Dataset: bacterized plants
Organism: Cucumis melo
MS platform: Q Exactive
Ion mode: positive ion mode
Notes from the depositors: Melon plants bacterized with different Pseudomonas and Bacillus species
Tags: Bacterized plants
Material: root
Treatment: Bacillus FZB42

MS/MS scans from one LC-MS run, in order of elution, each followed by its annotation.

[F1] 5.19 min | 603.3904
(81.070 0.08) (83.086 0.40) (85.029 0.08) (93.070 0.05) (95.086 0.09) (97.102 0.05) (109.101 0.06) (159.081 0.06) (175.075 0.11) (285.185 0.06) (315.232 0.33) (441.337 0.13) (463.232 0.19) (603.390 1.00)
Best ion formula, uncertain: C35H55O8+. (p = 0.65)

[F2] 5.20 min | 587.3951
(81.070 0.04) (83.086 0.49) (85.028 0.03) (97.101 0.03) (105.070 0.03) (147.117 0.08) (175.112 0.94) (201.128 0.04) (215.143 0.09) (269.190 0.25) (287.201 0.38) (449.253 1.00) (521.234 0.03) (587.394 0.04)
Ion formula C35H55O7+; adduct and structure open. (p = 0.94)

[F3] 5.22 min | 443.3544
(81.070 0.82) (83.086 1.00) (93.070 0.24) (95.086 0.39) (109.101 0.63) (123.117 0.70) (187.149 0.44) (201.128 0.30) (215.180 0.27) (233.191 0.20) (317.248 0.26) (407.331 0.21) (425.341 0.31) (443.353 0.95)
Ion formula C29H47O3+; adduct and structure open. Class: Steroids and steroid derivatives. (p = 0.99).
Ranked candidates for C29H46O3 [M+H]+: 7-dehydroporiferasterol peroxide, CCC(C=CC(C)C1CCC2C1(C)CCC1C23C=CC2(CC(O)CCC12C)OO3)C(C)C (10%) | other (90%)

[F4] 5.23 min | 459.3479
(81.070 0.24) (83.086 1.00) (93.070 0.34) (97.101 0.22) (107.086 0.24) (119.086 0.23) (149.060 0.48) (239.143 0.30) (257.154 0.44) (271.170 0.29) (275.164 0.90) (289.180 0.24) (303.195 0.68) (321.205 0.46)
Ion formula C29H47O4+; adduct and structure open. (p = 0.91)

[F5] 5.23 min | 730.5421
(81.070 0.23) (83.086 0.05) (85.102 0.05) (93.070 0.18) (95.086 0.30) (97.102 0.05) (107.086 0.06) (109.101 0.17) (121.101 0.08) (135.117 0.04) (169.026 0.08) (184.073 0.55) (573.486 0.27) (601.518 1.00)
phosphatidylcholine; PC 32:2; C40H76NO8P; [M+H]+.

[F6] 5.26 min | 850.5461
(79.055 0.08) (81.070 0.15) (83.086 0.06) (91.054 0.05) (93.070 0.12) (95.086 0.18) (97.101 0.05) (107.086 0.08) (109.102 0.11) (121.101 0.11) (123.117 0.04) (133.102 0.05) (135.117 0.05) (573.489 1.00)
[M+NH4]+ of PI 34:3, C43H77O13P (rule-based lipid annotation).

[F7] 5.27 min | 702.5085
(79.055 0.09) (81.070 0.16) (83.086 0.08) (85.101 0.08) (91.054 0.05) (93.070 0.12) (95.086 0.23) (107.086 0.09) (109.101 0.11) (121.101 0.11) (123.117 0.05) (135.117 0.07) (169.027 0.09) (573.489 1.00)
Ion formula C38H73NO8P+; adduct and structure open. (p = 0.99)

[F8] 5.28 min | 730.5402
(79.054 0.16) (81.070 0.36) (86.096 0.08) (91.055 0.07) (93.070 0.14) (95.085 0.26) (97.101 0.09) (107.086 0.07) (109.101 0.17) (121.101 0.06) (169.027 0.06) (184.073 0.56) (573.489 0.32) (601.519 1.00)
Ion formula C40H77NO8P+; adduct and structure open. (p = 0.95)

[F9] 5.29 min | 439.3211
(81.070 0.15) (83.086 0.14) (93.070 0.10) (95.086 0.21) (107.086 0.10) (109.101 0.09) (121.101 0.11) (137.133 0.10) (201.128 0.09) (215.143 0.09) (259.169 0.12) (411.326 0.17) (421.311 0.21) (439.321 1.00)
Ion formula C29H43O3+; adduct and structure open. (p = 1.00)

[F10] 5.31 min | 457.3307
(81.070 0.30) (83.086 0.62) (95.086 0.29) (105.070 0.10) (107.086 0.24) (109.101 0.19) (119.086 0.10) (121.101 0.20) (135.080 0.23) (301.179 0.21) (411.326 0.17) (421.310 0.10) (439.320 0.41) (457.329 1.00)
Ion formula C29H45O4+; adduct and structure open. (p = 0.99)

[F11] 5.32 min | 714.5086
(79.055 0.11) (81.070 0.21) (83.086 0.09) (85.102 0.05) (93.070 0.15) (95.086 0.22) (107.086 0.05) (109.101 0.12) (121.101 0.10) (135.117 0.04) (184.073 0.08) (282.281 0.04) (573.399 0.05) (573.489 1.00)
Ion formula C39H73NO8P+; adduct and structure open. (p = 1.00)

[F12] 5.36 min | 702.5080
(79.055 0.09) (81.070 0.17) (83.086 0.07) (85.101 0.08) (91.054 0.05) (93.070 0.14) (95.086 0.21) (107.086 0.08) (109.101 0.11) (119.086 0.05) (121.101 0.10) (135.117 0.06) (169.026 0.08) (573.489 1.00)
Ion formula C38H73NO8P+; adduct and structure open. (p = 0.99)

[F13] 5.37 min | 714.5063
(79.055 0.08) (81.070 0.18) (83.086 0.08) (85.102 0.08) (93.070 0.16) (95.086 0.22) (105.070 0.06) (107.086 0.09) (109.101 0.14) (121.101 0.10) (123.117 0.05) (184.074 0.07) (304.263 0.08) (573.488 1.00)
Ion formula C39H73NO8P+; adduct and structure open. Class: Glycerophospholipids. (p = 1.00)

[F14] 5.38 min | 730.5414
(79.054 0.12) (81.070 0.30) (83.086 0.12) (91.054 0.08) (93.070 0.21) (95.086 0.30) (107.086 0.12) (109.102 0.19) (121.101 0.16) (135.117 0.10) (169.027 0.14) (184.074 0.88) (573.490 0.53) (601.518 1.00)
Fragments are those of a phosphatidylcholine. Mass fits PC 32:2, C40H76NO8P, as [M+H]+. Sum composition; the individual chains are not resolved.

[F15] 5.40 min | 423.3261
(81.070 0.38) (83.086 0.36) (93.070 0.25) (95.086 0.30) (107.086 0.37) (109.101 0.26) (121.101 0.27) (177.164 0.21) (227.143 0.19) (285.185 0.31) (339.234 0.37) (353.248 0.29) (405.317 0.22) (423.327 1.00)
Ion formula C29H43O2+; adduct and structure open. Class: Steroids and steroid derivatives. (p = 1.00)

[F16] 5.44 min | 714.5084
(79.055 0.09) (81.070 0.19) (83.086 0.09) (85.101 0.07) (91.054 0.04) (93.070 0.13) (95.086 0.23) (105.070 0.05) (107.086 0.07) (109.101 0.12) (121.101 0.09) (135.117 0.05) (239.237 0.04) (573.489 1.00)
PE 34:3, C39H72NO8P, [M+H]+; phosphatidylethanolamine by its class-specific fragments.

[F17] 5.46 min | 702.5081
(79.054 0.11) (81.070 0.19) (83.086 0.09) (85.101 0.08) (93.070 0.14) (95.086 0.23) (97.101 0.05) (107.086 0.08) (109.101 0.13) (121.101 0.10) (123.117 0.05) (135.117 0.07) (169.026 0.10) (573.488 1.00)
Ion formula C38H73NO8P+; adduct and structure open. (p = 0.99)

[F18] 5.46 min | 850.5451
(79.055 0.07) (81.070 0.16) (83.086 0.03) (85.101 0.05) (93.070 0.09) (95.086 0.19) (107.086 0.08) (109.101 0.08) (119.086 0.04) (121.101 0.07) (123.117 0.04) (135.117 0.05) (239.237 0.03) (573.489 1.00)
[M+NH4]+ of PI 34:3, C43H77O13P (rule-based lipid annotation).

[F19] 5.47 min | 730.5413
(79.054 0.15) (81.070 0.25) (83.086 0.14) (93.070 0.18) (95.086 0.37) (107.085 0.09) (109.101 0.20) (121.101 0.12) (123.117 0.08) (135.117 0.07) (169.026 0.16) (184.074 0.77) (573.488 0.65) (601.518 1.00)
Lipid: PC 32:2 (C40H76NO8P, [M+H]+). Only the total of carbons and double bonds is known.

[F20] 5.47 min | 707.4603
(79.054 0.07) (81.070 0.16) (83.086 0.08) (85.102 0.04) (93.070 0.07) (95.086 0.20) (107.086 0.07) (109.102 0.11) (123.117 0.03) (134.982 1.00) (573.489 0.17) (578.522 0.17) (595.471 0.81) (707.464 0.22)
C38H69NaO8P+; most likely C38H69O8P as [M+Na]+. No structure assigned. (p = 0.94).
Ranked candidates for C38H69O8P [M+Na]+: CCC=CCC=CCC=CCCCCCCCC(=O)OC(COC(=O)CCCCCCCCCCCCCCC)COP(=O)(O)OC (30%) | CCC=CCC=CCC=CCCCCCCCC(=O)OCC(COP(=O)(O)OC)OC(=O)CCCCCCCCCCCCCCC (in silico) (4%) | CCCCC=CCC=CCCCCCCCC(=O)OC(COC(=O)CCCCCCCC=CCCCCCCC)COP(=O)(O)OC (3%) | other (63%)

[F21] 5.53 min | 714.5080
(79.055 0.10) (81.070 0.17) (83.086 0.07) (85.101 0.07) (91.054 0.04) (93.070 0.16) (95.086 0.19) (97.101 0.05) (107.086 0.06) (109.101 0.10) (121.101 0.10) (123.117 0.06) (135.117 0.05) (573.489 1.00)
PE 34:3, C39H72NO8P, [M+H]+; phosphatidylethanolamine by its class-specific fragments.

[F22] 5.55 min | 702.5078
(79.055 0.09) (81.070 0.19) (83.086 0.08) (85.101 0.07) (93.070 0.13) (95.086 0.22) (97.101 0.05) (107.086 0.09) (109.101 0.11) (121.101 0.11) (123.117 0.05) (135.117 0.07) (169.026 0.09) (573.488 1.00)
Ion formula C38H73NO8P+; adduct and structure open. (p = 0.99)

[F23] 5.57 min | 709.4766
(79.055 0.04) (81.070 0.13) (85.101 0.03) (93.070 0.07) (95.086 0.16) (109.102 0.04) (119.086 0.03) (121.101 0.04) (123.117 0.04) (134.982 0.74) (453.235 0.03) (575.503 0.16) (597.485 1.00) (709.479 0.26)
C38H71NaO8P+; most likely C38H71O8P as [M+Na]+. No structure assigned. (p = 0.99).
Ranked candidates for C38H71O8P [M+Na]+: CCCCCC=CCC=CCCCCCCCC(=O)OC(COC(=O)CCCCCCCCCCCCCCC)COP(=O)(O)OC (30%) | CCCCCC=CCC=CCCCCCCCC(=O)OCC(COP(=O)(O)OC)OC(=O)CCCCCCCCCCCCCCC (in silico) (5%) | CCCCCCC=CCC=CCCCCCCCC(=O)OC(COC(=O)CCCCCCCCCCCCCC)COP(=O)(O)OC (4%) | CCCCCC=CCC=CCCCCCCCCCC(=O)OC(COC(=O)CCCCCCCCCCCCC)COP(=O)(O)OC (3%) | other (58%)

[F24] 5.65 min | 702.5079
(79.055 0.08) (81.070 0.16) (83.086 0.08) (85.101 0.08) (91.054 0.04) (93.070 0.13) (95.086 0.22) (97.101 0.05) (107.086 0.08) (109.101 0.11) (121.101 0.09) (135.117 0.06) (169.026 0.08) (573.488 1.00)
Ion formula C38H73NO8P+; adduct and structure open. (p = 0.99)

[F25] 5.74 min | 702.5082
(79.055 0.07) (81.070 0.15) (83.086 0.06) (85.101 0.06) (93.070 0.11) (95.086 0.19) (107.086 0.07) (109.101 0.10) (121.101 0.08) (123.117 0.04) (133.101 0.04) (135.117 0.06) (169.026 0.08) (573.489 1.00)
Ion formula C38H73NO8P+; adduct and structure open. (p = 0.99)

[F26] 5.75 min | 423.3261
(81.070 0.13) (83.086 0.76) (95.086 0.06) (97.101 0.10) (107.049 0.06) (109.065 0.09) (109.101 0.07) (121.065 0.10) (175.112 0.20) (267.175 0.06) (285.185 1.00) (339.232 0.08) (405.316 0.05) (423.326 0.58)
Ion formula C29H43O2+; adduct and structure open. (p = 0.94)

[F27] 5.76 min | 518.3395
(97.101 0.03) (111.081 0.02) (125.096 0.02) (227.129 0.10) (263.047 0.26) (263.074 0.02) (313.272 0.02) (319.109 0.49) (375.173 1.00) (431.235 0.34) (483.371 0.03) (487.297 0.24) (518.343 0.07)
Not annotated.

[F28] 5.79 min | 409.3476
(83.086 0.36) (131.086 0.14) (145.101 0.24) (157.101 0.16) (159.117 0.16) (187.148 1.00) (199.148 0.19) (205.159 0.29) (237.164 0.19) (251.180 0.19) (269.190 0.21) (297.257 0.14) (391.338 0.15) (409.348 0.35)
Ion formula C29H45O+; adduct and structure open. Class: Steroids and steroid derivatives. (p = 1.00)

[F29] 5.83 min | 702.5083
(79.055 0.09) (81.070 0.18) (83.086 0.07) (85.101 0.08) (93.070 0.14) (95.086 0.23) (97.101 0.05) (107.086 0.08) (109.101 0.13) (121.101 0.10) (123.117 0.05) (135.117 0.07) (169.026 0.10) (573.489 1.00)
Ion formula C38H73NO8P+; adduct and structure open. (p = 0.99)

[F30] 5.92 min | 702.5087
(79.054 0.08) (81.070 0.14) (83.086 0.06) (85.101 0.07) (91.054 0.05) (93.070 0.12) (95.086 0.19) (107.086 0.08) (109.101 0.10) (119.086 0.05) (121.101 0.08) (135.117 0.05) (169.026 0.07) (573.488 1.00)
Ion formula C38H73NO8P+; adduct and structure open. (p = 0.99)
